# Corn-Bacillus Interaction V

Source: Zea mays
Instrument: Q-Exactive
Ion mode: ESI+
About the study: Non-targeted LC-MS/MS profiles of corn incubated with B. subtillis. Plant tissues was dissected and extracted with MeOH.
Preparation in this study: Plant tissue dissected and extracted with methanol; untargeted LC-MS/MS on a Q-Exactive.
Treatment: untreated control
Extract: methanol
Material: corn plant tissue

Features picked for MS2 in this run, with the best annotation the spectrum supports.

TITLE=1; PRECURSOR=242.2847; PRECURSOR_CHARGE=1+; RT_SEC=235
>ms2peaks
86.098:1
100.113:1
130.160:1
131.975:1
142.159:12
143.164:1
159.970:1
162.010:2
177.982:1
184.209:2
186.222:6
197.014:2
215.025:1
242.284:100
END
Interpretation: C16H36N, seen as [M]+; assigned to Tetrabutylammonium, CCCC[N+](CCCC)(CCCC)CCCC. (p = 0.94).
Assigned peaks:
  86.098: C5H12N+
  100.113: C6H14N+
  130.160: C8H20N+
  142.159: C9H20N+
  186.222: C12H28N+
  242.284: C16H36N+ precursor
Structure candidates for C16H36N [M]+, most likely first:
  Tetrabutylammonium, CCCC[N+](CCCC)(CCCC)CCCC, p=0.94
  not listed, p=0.06

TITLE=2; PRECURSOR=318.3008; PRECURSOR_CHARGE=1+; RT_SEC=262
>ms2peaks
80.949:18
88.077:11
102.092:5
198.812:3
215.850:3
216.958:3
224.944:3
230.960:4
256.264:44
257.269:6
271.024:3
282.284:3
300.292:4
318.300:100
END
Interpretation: The ion is C18H40NO3+. (p = 0.99).
Assigned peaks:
  88.077: C4H10NO+
  102.092: C5H12NO+
  256.264: C16H34NO+
  318.300: C18H40NO3+ precursor

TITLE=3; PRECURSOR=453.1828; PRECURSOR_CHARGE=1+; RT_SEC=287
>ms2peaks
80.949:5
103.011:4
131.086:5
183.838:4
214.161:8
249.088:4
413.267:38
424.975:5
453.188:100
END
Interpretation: No confident match or formula.

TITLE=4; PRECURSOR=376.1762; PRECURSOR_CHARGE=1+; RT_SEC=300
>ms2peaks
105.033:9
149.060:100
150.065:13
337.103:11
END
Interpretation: C20H22O6, seen as [M+NH4]+; assigned to Triethylene glycol dibenzoate, O=C(OCCOCCOCCOC(=O)c1ccccc1)c1ccccc1. (p = 0.90).
Assigned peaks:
  105.033: C7H5O+ benzoyl
  149.060: C9H9O2+
Structure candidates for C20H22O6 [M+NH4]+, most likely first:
  Triethylene glycol dibenzoate, O=C(OCCOCCOCCOC(=O)c1ccccc1)c1ccccc1, p=0.90
  not listed, p=0.10

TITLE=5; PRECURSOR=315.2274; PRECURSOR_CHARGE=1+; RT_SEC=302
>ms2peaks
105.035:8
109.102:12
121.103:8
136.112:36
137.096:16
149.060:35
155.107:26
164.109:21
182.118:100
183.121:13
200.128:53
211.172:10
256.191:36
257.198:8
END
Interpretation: The ion is C16H31N2O4+. (p = 1.00).
Assigned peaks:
  136.112: C9H14N+
  137.096: C9H13O+
  149.060: C9H9O2+
  155.107: C9H15O2+
  182.118: C10H16NO2+
  200.128: C10H18NO3+
  256.191: C14H26NO3+

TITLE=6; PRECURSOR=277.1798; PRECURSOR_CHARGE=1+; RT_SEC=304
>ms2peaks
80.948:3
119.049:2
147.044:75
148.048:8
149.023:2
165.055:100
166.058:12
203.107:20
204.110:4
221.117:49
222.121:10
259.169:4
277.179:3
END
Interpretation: The ion is C17H25O3+. (p = 1.00).
Assigned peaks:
  147.044: C9H7O2+
  165.055: C9H9O3+
  203.107: C13H15O2+
  221.117: C13H17O3+
  259.169: C17H23O2+
  277.179: C17H25O3+ precursor

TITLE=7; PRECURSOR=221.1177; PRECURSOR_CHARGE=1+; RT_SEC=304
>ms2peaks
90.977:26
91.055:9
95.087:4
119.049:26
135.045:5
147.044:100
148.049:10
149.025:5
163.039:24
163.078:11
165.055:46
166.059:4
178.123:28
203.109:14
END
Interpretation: C13H17O3+; most likely C13H16O3 as [M+H]+. No structure assigned. (p = 0.97).
Assigned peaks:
  91.055: C7H7+
  119.049: C8H7O+
  135.045: C8H7O2+
  147.044: C9H7O2+
  163.039: C9H7O3+
  165.055: C9H9O3+
Structure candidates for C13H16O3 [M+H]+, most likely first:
  butyl (E)-3-(4-hydroxyphenyl)prop-2-enoate, CCCCOC(=O)C=Cc1ccc(O)cc1, p=0.12
  butan-2-yl (E)-3-(4-hydroxyphenyl)prop-2-enoate, CCC(C)OC(=O)C=Cc1ccc(O)cc1, p=0.05
  3-(4-butoxyphenyl)prop-2-enoic acid, CCCCOc1ccc(C=CC(=O)O)cc1, p=0.04
  not listed, p=0.79

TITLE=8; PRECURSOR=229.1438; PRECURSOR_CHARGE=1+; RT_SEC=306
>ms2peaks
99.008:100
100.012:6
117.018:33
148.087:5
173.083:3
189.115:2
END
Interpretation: C12H21O4+; most likely C12H20O4 as [M+H]+. No structure assigned. Likely class: Fatty Acyls. (p = 0.98).
Assigned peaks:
  99.008: C4H3O3+
  117.018: C4H5O4+
Structure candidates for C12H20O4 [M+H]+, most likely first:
  bis(2-methylpropyl) (E)-but-2-enedioate, CC(C)COC(=O)C=CC(=O)OCC(C)C, p=0.30
  Dibutyl maleate, CCCCOC(=O)C=CC(=O)OCCCC, p=0.29
  bis(2-methylpropyl) 2-methylidenepropanedioate, C=C(C(=O)OCC(C)C)C(=O)OCC(C)C, p=0.05
  not listed, p=0.36

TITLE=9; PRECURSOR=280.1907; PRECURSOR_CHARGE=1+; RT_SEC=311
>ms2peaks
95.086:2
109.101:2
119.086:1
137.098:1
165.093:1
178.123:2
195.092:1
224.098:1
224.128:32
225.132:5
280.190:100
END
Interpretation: C16H26NO3+; most likely C16H25NO3 as [M+H]+. No structure assigned. (p = 0.96).
Assigned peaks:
  95.086: C7H11+
  109.101: C8H13+
  178.123: C11H16NO+
  224.128: C12H18NO3+
  280.190: C16H26NO3+ precursor

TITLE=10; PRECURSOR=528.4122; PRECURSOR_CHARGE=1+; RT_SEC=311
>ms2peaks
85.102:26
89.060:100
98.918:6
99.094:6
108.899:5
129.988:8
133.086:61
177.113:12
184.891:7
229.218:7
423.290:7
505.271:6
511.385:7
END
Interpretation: C26H58NO9+; most likely C26H54O9 as [M+NH4]+. No structure assigned. Likely class: Organooxygen compounds. (p = 0.93).
Assigned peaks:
  85.102: C6H13+
  89.060: C4H9O2+
  133.086: C6H13O3+
  511.385: C26H55O9+
Structure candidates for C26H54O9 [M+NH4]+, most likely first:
  CCCCCCCCCCOCCOCCOCCOCCOCCOCCOCCOCCO, p=0.47
  CC(C)CCCCCCCOCCOCCOCCOCCOCCOCCOCCOCCO, p=0.08
  CCCCCC(CCC)COCCOCCOCCOCCOCCOCCOCCOCCO, p=0.04
  not listed, p=0.41

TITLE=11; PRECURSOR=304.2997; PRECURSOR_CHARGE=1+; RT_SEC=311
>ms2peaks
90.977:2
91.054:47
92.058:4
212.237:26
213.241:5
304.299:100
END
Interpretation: Benzododecinium, CCCCCCCCCCCC[N+](C)(C)Cc1ccccc1 or a close isomer (C21H38N, [M]+). Likely class: Benzene and substituted derivatives. (p = 0.92).
Assigned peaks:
  91.054: C7H7+
  212.237: C14H30N+
  304.299: C21H38N+ precursor
Structure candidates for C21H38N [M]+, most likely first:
  Benzododecinium, CCCCCCCCCCCC[N+](C)(C)Cc1ccccc1, p=0.92
  not listed, p=0.08

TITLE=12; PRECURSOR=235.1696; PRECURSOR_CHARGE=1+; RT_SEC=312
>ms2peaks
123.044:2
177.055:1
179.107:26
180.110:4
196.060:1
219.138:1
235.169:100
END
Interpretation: C15H22O2, seen as [M+H]+; assigned to 3,5-Ditert-butyl-4-hydroxybenzaldehyde, CC(C)(C)c1cc(C=O)cc(C(C)(C)C)c1O. (p = 0.91).
Assigned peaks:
  123.044: C7H7O2+
  179.107: C11H15O2+
  235.169: C15H23O2+ precursor
Structure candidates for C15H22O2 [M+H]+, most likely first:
  3,5-Ditert-butyl-4-hydroxybenzaldehyde, CC(C)(C)c1cc(C=O)cc(C(C)(C)C)c1O, p=0.91
  3,5-Di-tert-butylsalicylaldehyde, CC(C)(C)c1cc(C=O)c(O)c(C(C)(C)C)c1, p=0.05
  not listed, p=0.04
